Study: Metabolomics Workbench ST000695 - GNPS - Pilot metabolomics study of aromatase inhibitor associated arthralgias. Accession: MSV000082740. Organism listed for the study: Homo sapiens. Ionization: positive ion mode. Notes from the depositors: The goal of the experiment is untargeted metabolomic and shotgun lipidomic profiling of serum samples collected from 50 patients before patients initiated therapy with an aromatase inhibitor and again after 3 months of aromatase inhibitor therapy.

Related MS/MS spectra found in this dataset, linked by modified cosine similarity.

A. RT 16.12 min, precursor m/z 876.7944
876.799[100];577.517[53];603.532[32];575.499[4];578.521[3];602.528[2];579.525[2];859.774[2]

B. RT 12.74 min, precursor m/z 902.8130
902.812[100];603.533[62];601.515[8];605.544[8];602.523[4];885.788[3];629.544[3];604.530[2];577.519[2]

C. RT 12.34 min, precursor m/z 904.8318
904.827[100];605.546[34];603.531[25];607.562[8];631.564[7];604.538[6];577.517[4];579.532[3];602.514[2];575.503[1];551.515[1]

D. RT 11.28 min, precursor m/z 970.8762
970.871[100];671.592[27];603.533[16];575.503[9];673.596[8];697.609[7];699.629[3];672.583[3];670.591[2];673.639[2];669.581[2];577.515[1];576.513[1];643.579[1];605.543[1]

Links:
C - B: 2.019 (+H2)
B - A: 26.019 (+C2H2)
D - C: 66.044 (+C5H6)

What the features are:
B: [M+NH4]+ of TG 54:3, C57H104O6 (rule-based lipid annotation). Only the total of carbons and double bonds is known.
C: [M+NH4]+ of TG 54:2, C57H106O6 (rule-based lipid annotation). Only the total of carbons and double bonds is known.
A: Lipid: TG 52:2 (C55H102O6, [M+NH4]+).
D: triacylglycerol; TG 59:4; C62H112O6; [M+NH4]+.
